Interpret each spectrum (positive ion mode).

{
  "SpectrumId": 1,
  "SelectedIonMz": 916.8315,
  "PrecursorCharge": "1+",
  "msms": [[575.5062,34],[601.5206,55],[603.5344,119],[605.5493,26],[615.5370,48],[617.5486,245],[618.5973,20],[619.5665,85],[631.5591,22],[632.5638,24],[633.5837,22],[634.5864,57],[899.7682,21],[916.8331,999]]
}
Lipid: TG 55:3 (C58H106O6, [M+NH4]+). It comes off at 11.0 min.
Annotated peaks: 575.5062 = C37H67O4+ | 601.5206 = C39H69O4+ | 603.5344 = C39H71O4+ | 605.5493 = C39H73O4+ | 615.5370 = C40H71O4+ | 617.5486 = C40H73O4+ | 619.5665 = C40H75O4+ | 632.5638 = C40H74NO4+ | 633.5837 = C41H77O4+ | 916.8331 = C58H110NO6+ (precursor)

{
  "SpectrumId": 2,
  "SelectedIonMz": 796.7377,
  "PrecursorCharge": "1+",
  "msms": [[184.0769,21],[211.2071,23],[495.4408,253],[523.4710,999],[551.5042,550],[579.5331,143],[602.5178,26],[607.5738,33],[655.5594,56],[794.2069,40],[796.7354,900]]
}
Level 3: TG 46:0 | C49H94O6 | [M+NH4]+. It comes off at 10.3 min.
Annotated peaks: 495.4408 = C31H59O4+ | 523.4710 = C33H63O4+ | 551.5042 = C35H67O4+ | 579.5331 = C37H71O4+ | 796.7354 = C49H98NO6+ (precursor)

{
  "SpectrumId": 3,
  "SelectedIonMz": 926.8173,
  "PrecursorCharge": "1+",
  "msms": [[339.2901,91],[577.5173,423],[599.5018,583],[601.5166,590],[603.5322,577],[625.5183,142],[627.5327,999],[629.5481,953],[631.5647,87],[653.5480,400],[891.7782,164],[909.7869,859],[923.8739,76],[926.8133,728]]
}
[M+NH4]+ of TG 56:5, C59H104O6 (rule-based lipid annotation). It comes off at 10.5 min.
Annotated peaks: 339.2901 = C21H39O3+ | 577.5173 = C37H69O4+ | 599.5018 = C39H67O4+ | 601.5166 = C39H69O4+ | 603.5322 = C39H71O4+ | 625.5183 = C41H69O4+ | 627.5327 = C41H71O4+ | 629.5481 = C41H73O4+ | 631.5647 = C41H75O4+ | 653.5480 = C43H73O4+ | 891.7782 = C59H103O5+ | 909.7869 = C59H105O6+ | 926.8133 = C59H108NO6+ (precursor)

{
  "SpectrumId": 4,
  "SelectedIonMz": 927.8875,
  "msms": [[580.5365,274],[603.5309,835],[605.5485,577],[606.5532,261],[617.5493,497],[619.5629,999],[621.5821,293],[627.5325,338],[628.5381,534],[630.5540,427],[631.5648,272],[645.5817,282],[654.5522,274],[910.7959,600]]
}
Unknown. It comes off at 10.9 min.

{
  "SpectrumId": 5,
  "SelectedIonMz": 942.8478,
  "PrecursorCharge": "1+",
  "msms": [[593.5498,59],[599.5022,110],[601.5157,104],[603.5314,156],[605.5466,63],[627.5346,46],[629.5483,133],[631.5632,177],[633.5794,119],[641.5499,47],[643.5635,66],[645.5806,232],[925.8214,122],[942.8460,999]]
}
[M+NH4]+ of TG 57:4, C60H108O6 (rule-based lipid annotation). It comes off at 10.8 min.
Annotated peaks: 593.5498 = C38H73O4+ | 599.5022 = C39H67O4+ | 601.5157 = C39H69O4+ | 603.5314 = C39H71O4+ | 605.5466 = C39H73O4+ | 627.5346 = C41H71O4+ | 629.5483 = C41H73O4+ | 631.5632 = C41H75O4+ | 633.5794 = C41H77O4+ | 641.5499 = C42H73O4+ | 643.5635 = C42H75O4+ | 645.5806 = C42H77O4+ | 925.8214 = C60H109O6+ | 942.8460 = C60H112NO6+ (precursor)

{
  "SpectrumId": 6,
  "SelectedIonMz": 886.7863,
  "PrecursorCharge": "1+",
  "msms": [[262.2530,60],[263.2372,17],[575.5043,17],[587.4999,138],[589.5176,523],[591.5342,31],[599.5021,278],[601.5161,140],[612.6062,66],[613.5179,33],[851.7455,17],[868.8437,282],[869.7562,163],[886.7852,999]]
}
Level 3: TG 53:4 | C56H100O6 | [M+NH4]+. It comes off at 10.3 min.
Annotated peaks: 262.2530 = C18H32N+ | 587.4999 = C38H67O4+ | 589.5176 = C38H69O4+ | 591.5342 = C38H71O4+ | 599.5021 = C39H67O4+ | 601.5161 = C39H69O4+ | 612.6062 = C42H78NO+ | 613.5179 = C40H69O4+ | 869.7562 = C56H101O6+ | 886.7852 = C56H104NO6+ (precursor)

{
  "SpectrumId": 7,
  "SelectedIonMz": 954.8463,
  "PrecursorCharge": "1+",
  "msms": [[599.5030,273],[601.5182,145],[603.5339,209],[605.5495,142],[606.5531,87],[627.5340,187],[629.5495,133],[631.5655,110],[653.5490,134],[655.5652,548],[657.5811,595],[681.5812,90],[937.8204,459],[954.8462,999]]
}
Level 3: TG 58:5 | C61H108O6 | [M+NH4]+. Only the total of carbons and double bonds is known. It comes off at 10.7 min.
Annotated peaks: 599.5030 = C39H67O4+ | 601.5182 = C39H69O4+ | 603.5339 = C39H71O4+ | 605.5495 = C39H73O4+ | 627.5340 = C41H71O4+ | 629.5495 = C41H73O4+ | 631.5655 = C41H75O4+ | 653.5490 = C43H73O4+ | 655.5652 = C43H75O4+ | 657.5811 = C43H77O4+ | 681.5812 = C45H77O4+ | 937.8204 = C61H109O6+ | 954.8462 = C61H112NO6+ (precursor)

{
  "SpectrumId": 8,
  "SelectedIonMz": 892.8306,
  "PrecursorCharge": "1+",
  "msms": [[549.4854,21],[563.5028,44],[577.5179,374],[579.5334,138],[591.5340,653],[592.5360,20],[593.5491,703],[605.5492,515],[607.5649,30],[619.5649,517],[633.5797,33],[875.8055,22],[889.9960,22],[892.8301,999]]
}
Level 3: TG 53:1 | C56H106O6 | [M+NH4]+. It comes off at 10.9 min.
Annotated peaks: 563.5028 = C36H67O4+ | 577.5179 = C37H69O4+ | 579.5334 = C37H71O4+ | 591.5340 = C38H71O4+ | 593.5491 = C38H73O4+ | 605.5492 = C39H73O4+ | 607.5649 = C39H75O4+ | 619.5649 = C40H75O4+ | 633.5797 = C41H77O4+ | 892.8301 = C56H110NO6+ (precursor)

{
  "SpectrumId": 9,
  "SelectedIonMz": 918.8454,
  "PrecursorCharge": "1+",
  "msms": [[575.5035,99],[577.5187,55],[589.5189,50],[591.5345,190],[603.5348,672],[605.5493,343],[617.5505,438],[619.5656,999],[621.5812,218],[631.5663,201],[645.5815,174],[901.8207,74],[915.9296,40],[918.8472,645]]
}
Level 3: TG 55:2 | C58H108O6 | [M+NH4]+. It comes off at 10.9 min.
Annotated peaks: 575.5035 = C37H67O4+ | 577.5187 = C37H69O4+ | 589.5189 = C38H69O4+ | 591.5345 = C38H71O4+ | 603.5348 = C39H71O4+ | 605.5493 = C39H73O4+ | 617.5505 = C40H73O4+ | 619.5656 = C40H75O4+ | 621.5812 = C40H77O4+ | 631.5663 = C41H75O4+ | 645.5815 = C42H77O4+ | 901.8207 = C58H109O6+ | 918.8472 = C58H112NO6+ (precursor)

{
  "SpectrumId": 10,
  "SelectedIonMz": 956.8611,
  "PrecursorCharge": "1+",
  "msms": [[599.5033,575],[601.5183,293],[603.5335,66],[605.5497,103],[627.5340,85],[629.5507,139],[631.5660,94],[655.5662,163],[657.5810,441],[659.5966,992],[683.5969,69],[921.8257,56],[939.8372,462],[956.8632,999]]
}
[M+NH4]+ of TG 58:4, C61H110O6 (rule-based lipid annotation). It comes off at 10.9 min.
Annotated peaks: 599.5033 = C39H67O4+ | 601.5183 = C39H69O4+ | 603.5335 = C39H71O4+ | 605.5497 = C39H73O4+ | 627.5340 = C41H71O4+ | 629.5507 = C41H73O4+ | 631.5660 = C41H75O4+ | 655.5662 = C43H75O4+ | 657.5810 = C43H77O4+ | 659.5966 = C43H79O4+ | 683.5969 = C45H79O4+ | 921.8257 = C61H109O5+ | 939.8372 = C61H111O6+ | 956.8632 = C61H114NO6+ (precursor)

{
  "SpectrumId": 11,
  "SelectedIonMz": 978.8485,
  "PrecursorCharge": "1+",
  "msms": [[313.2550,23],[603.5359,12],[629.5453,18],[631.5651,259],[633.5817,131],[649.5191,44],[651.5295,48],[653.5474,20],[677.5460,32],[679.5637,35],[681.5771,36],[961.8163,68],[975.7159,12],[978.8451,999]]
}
Lipid: TG 60:7 (C63H108O6, [M+NH4]+). It comes off at 10.7 min.
Annotated peaks: 313.2550 = C22H33O+ | 603.5359 = C39H71O4+ | 631.5651 = C41H75O4+ | 633.5817 = C41H77O4+ | 649.5191 = C43H69O4+ | 653.5474 = C43H73O4+ | 679.5637 = C45H75O4+ | 961.8163 = C63H109O6+ | 978.8451 = C63H112NO6+ (precursor)

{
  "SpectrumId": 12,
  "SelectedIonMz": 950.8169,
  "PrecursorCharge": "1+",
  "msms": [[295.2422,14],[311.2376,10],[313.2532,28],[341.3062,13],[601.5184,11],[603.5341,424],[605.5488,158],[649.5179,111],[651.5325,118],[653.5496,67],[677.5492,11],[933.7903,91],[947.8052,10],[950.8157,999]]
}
Lipid: TG 58:7 (C61H104O6, [M+NH4]+). It comes off at 10.5 min.
Annotated peaks: 313.2532 = C22H33O+ | 603.5341 = C39H71O4+ | 605.5488 = C39H73O4+ | 649.5179 = C43H69O4+ | 651.5325 = C43H71O4+ | 653.5496 = C43H73O4+ | 933.7903 = C61H105O6+ | 950.8157 = C61H108NO6+ (precursor)

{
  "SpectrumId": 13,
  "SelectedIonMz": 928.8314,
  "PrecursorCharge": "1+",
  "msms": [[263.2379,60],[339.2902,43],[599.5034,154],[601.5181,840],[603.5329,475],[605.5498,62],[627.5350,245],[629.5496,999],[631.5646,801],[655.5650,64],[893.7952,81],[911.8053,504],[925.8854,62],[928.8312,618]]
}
Lipid: TG 56:4 (C59H106O6, [M+NH4]+). It comes off at 10.7 min.
Annotated peaks: 263.2379 = C18H31O+ | 339.2902 = C21H39O3+ | 599.5034 = C39H67O4+ | 601.5181 = C39H69O4+ | 603.5329 = C39H71O4+ | 605.5498 = C39H73O4+ | 627.5350 = C41H71O4+ | 629.5496 = C41H73O4+ | 631.5646 = C41H75O4+ | 655.5650 = C43H75O4+ | 893.7952 = C59H105O5+ | 911.8053 = C59H107O6+ | 928.8312 = C59H110NO6+ (precursor)

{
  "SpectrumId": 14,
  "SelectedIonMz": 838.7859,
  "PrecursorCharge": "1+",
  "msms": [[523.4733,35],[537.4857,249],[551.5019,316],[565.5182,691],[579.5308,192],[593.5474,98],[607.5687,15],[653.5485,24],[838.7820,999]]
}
Level 3: TG 49:0 | C52H100O6 | [M+NH4]+. It comes off at 10.7 min.
Annotated peaks: 523.4733 = C33H63O4+ | 537.4857 = C34H65O4+ | 551.5019 = C35H67O4+ | 565.5182 = C36H69O4+ | 593.5474 = C38H73O4+ | 838.7820 = C52H104NO6+ (precursor)

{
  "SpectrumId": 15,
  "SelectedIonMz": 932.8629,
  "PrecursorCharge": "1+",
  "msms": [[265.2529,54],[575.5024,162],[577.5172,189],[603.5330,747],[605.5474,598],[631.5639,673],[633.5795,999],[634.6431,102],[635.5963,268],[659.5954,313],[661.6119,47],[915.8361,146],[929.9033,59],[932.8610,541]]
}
[M+NH4]+ of TG 56:2, C59H110O6 (rule-based lipid annotation). It comes off at 11.0 min.
Annotated peaks: 265.2529 = C18H33O+ | 575.5024 = C37H67O4+ | 577.5172 = C37H69O4+ | 603.5330 = C39H71O4+ | 605.5474 = C39H73O4+ | 631.5639 = C41H75O4+ | 633.5795 = C41H77O4+ | 635.5963 = C41H79O4+ | 659.5954 = C43H79O4+ | 661.6119 = C43H81O4+ | 915.8361 = C59H111O6+ | 932.8610 = C59H114NO6+ (precursor)

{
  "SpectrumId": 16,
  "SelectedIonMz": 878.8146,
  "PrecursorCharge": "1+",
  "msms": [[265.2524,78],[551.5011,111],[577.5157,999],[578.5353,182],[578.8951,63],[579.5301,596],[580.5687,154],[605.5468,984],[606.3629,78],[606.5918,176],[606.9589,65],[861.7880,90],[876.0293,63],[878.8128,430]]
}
Level 3: TG 52:1 | C55H104O6 | [M+NH4]+. It comes off at 10.8 min.
Annotated peaks: 265.2524 = C18H33O+ | 551.5011 = C35H67O4+ | 577.5157 = C37H69O4+ | 580.5687 = C37H74NO3+ | 605.5468 = C39H73O4+ | 861.7880 = C55H105O6+ | 878.8128 = C55H108NO6+ (precursor)

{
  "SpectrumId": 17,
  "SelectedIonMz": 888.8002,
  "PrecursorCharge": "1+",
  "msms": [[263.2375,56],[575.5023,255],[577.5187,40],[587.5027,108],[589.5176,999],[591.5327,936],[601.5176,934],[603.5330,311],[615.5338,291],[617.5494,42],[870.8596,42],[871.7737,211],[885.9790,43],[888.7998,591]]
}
[M+NH4]+ of TG 53:3, C56H102O6 (rule-based lipid annotation). Only the total of carbons and double bonds is known. It comes off at 10.5 min.
Annotated peaks: 263.2375 = C18H31O+ | 575.5023 = C37H67O4+ | 587.5027 = C38H67O4+ | 589.5176 = C38H69O4+ | 591.5327 = C38H71O4+ | 601.5176 = C39H69O4+ | 603.5330 = C39H71O4+ | 615.5338 = C40H71O4+ | 617.5494 = C40H73O4+ | 871.7737 = C56H103O6+ | 888.7998 = C56H106NO6+ (precursor)

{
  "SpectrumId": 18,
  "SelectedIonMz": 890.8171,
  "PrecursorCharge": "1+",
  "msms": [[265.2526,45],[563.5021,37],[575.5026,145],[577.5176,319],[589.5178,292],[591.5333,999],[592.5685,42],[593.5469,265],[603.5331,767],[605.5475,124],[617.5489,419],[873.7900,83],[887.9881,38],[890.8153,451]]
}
triacylglycerol; TG 53:2; C56H104O6; [M+NH4]+. Only the total of carbons and double bonds is known. It comes off at 10.7 min.
Annotated peaks: 265.2526 = C18H33O+ | 575.5026 = C37H67O4+ | 577.5176 = C37H69O4+ | 589.5178 = C38H69O4+ | 591.5333 = C38H71O4+ | 592.5685 = C38H74NO3+ | 593.5469 = C38H73O4+ | 603.5331 = C39H71O4+ | 605.5475 = C39H73O4+ | 617.5489 = C40H73O4+ | 873.7900 = C56H105O6+ | 890.8153 = C56H108NO6+ (precursor)

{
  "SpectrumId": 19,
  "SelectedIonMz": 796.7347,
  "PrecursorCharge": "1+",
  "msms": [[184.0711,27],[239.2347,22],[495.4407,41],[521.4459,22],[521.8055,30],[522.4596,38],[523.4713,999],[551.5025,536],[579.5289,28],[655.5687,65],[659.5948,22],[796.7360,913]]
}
Level 3: TG 46:0 | C49H94O6 | [M+NH4]+. It comes off at 11.0 min.
Annotated peaks: 495.4407 = C31H59O4+ | 523.4713 = C33H63O4+ | 551.5025 = C35H67O4+ | 796.7360 = C49H98NO6+ (precursor)

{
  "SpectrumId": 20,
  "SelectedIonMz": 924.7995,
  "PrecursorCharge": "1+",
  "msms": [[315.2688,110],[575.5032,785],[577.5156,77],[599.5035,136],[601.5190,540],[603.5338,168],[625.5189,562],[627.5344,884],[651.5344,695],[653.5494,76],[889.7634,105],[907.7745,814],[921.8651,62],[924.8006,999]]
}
triacylglycerol; TG 56:6; C59H102O6; [M+NH4]+. Only the total of carbons and double bonds is known. It comes off at 10.3 min.
Annotated peaks: 315.2688 = C22H35O+ | 575.5032 = C37H67O4+ | 577.5156 = C37H69O4+ | 599.5035 = C39H67O4+ | 601.5190 = C39H69O4+ | 603.5338 = C39H71O4+ | 625.5189 = C41H69O4+ | 627.5344 = C41H71O4+ | 651.5344 = C43H71O4+ | 653.5494 = C43H73O4+ | 889.7634 = C59H101O5+ | 907.7745 = C59H103O6+ | 924.8006 = C59H106NO6+ (precursor)

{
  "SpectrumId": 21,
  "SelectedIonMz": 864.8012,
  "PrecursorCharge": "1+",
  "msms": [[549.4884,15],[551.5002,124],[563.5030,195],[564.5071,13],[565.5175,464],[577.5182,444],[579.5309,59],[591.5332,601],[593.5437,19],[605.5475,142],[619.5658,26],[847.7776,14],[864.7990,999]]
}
triacylglycerol; TG 51:1; C54H102O6; [M+NH4]+. It comes off at 10.7 min.
Annotated peaks: 551.5002 = C35H67O4+ | 563.5030 = C36H67O4+ | 565.5175 = C36H69O4+ | 577.5182 = C37H69O4+ | 591.5332 = C38H71O4+ | 605.5475 = C39H73O4+ | 619.5658 = C40H75O4+ | 864.7990 = C54H106NO6+ (precursor)

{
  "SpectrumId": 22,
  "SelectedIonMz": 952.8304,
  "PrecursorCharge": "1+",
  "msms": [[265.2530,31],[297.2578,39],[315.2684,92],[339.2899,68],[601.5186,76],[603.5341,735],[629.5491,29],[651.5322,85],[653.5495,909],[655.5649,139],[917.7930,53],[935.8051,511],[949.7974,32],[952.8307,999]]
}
Level 3: TG 58:6 | C61H106O6 | [M+NH4]+. It comes off at 10.5 min.
Annotated peaks: 297.2578 = C22H33+ | 315.2684 = C22H35O+ | 339.2899 = C21H39O3+ | 601.5186 = C39H69O4+ | 603.5341 = C39H71O4+ | 651.5322 = C43H71O4+ | 653.5495 = C43H73O4+ | 655.5649 = C43H75O4+ | 917.7930 = C61H105O5+ | 935.8051 = C61H107O6+ | 952.8307 = C61H110NO6+ (precursor)

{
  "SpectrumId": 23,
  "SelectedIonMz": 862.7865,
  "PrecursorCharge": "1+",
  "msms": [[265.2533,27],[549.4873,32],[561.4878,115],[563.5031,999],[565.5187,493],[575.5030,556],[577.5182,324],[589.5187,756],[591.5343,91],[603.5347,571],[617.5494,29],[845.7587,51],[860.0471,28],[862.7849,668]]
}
Lipid: TG 51:2 (C54H100O6, [M+NH4]+). It comes off at 10.4 min.
Annotated peaks: 561.4878 = C36H65O4+ | 563.5031 = C36H67O4+ | 565.5187 = C36H69O4+ | 575.5030 = C37H67O4+ | 577.5182 = C37H69O4+ | 589.5187 = C38H69O4+ | 591.5343 = C38H71O4+ | 603.5347 = C39H71O4+ | 845.7587 = C54H101O6+ | 862.7849 = C54H104NO6+ (precursor)

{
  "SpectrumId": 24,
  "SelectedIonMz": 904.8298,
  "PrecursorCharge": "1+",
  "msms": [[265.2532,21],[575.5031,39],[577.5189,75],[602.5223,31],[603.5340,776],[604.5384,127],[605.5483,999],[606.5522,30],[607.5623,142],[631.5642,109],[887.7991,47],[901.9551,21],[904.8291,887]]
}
[M+NH4]+ of TG 54:2, C57H106O6 (rule-based lipid annotation). It comes off at 10.9 min.
Annotated peaks: 577.5189 = C37H69O4+ | 603.5340 = C39H71O4+ | 605.5483 = C39H73O4+ | 607.5623 = C39H75O4+ | 631.5642 = C41H75O4+ | 904.8291 = C57H110NO6+ (precursor)

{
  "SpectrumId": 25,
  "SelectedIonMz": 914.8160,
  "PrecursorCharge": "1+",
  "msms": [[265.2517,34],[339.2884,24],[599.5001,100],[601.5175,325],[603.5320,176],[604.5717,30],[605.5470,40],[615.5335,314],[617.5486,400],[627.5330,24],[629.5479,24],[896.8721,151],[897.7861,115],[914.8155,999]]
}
Level 3: TG 55:4 | C58H104O6 | [M+NH4]+. It comes off at 10.6 min.
Annotated peaks: 265.2517 = C18H33O+ | 339.2884 = C21H39O3+ | 599.5001 = C39H67O4+ | 601.5175 = C39H69O4+ | 603.5320 = C39H71O4+ | 605.5470 = C39H73O4+ | 615.5335 = C40H71O4+ | 617.5486 = C40H73O4+ | 627.5330 = C41H71O4+ | 629.5479 = C41H73O4+ | 897.7861 = C58H105O6+ | 914.8155 = C58H108NO6+ (precursor)

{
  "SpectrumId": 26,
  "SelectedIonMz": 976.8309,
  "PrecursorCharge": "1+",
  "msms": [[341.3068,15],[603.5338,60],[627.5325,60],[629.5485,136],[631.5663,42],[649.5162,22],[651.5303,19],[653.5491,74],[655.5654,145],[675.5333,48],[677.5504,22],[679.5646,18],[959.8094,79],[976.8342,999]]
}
[M+NH4]+ of TG 60:8, C63H106O6 (rule-based lipid annotation). It comes off at 10.5 min.
Annotated peaks: 341.3068 = C21H41O3+ | 603.5338 = C39H71O4+ | 627.5325 = C41H71O4+ | 629.5485 = C41H73O4+ | 631.5663 = C41H75O4+ | 649.5162 = C43H69O4+ | 653.5491 = C43H73O4+ | 655.5654 = C43H75O4+ | 675.5333 = C45H71O4+ | 677.5504 = C45H73O4+ | 679.5646 = C45H75O4+ | 959.8094 = C63H107O6+ | 976.8342 = C63H110NO6+ (precursor)

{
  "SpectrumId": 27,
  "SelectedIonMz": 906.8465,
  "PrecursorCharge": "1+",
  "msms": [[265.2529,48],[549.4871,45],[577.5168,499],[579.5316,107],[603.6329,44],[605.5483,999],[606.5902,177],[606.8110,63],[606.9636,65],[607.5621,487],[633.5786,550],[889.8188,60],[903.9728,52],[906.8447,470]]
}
triacylglycerol; TG 54:1; C57H108O6; [M+NH4]+. Sum composition; the individual chains are not resolved. It comes off at 11.0 min.
Annotated peaks: 265.2529 = C18H33O+ | 549.4871 = C35H65O4+ | 577.5168 = C37H69O4+ | 579.5316 = C37H71O4+ | 605.5483 = C39H73O4+ | 633.5786 = C41H77O4+ | 889.8188 = C57H109O6+ | 906.8447 = C57H112NO6+ (precursor)

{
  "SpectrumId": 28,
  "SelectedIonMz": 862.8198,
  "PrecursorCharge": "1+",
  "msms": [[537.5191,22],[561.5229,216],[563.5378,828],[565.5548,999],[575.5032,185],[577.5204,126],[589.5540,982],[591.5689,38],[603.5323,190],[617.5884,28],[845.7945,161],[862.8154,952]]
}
Level 3: C55H104O5 | [M+NH4]+ | TG O-52:2 or isomer. Compound class: ether triacylglycerol. It comes off at 11.0 min.
Annotated peaks: 561.5229 = C37H69O3+ | 563.5378 = C37H71O3+ | 565.5548 = C37H73O3+ | 589.5540 = C39H73O3+ | 591.5689 = C39H75O3+ | 845.7945 = C55H105O5+ | 862.8154 = C55H108NO5+ (precursor)

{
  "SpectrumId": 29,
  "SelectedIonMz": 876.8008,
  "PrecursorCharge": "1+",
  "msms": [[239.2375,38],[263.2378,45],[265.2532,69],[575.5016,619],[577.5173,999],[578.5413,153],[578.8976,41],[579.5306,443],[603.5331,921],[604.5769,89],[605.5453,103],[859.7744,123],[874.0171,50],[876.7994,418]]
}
Lipid: TG 52:2 (C55H102O6, [M+NH4]+). It comes off at 10.6 min.
Annotated peaks: 263.2378 = C18H31O+ | 265.2532 = C18H33O+ | 575.5016 = C37H67O4+ | 577.5173 = C37H69O4+ | 603.5331 = C39H71O4+ | 859.7744 = C55H103O6+ | 876.7994 = C55H106NO6+ (precursor)

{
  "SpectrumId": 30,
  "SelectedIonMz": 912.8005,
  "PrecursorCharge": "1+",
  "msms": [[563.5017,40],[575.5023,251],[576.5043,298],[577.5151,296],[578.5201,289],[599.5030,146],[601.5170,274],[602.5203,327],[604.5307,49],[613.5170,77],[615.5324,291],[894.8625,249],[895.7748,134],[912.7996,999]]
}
Lipid: TG 55:5 (C58H102O6, [M+NH4]+). It comes off at 10.4 min.
Annotated peaks: 563.5017 = C36H67O4+ | 575.5023 = C37H67O4+ | 599.5030 = C39H67O4+ | 601.5170 = C39H69O4+ | 604.5307 = C38H70NO4+ | 613.5170 = C40H69O4+ | 615.5324 = C40H71O4+ | 895.7748 = C58H103O6+ | 912.7996 = C58H106NO6+ (precursor)

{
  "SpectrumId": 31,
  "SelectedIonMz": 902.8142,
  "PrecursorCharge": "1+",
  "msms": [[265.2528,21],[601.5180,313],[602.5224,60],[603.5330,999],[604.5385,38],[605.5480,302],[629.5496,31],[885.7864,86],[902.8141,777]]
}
Lipid: TG 54:3 (C57H104O6, [M+NH4]+). It comes off at 10.9 min.
Annotated peaks: 601.5180 = C39H69O4+ | 603.5330 = C39H71O4+ | 605.5480 = C39H73O4+ | 885.7864 = C57H105O6+ | 902.8141 = C57H108NO6+ (precursor)

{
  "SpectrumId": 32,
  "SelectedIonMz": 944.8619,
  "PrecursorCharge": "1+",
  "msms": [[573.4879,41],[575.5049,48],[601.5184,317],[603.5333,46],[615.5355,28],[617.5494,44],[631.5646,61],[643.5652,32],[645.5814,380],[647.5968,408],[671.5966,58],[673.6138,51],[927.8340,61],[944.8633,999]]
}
[M+NH4]+ of TG 57:3, C60H110O6 (rule-based lipid annotation). It comes off at 11.0 min.
Annotated peaks: 573.4879 = C37H65O4+ | 575.5049 = C37H67O4+ | 601.5184 = C39H69O4+ | 603.5333 = C39H71O4+ | 615.5355 = C40H71O4+ | 617.5494 = C40H73O4+ | 631.5646 = C41H75O4+ | 643.5652 = C42H75O4+ | 645.5814 = C42H77O4+ | 647.5968 = C42H79O4+ | 671.5966 = C44H79O4+ | 673.6138 = C44H81O4+ | 927.8340 = C60H111O6+ | 944.8633 = C60H114NO6+ (precursor)

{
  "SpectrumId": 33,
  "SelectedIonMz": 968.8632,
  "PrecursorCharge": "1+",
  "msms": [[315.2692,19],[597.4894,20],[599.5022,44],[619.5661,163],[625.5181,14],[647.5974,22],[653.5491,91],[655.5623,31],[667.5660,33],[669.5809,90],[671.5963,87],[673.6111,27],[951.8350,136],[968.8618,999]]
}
Level 3: TG 59:5 | C62H110O6 | [M+NH4]+. Sum composition; the individual chains are not resolved. It comes off at 10.9 min.
Annotated peaks: 315.2692 = C22H35O+ | 597.4894 = C39H65O4+ | 599.5022 = C39H67O4+ | 619.5661 = C40H75O4+ | 625.5181 = C41H69O4+ | 647.5974 = C42H79O4+ | 653.5491 = C43H73O4+ | 655.5623 = C43H75O4+ | 667.5660 = C44H75O4+ | 669.5809 = C44H77O4+ | 671.5963 = C44H79O4+ | 673.6111 = C44H81O4+ | 951.8350 = C62H111O6+ | 968.8618 = C62H114NO6+ (precursor)

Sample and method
Sample origin: Rattus norvegicus
Sample: method: QTOF positive mode; material: mammary gland fat pad
Data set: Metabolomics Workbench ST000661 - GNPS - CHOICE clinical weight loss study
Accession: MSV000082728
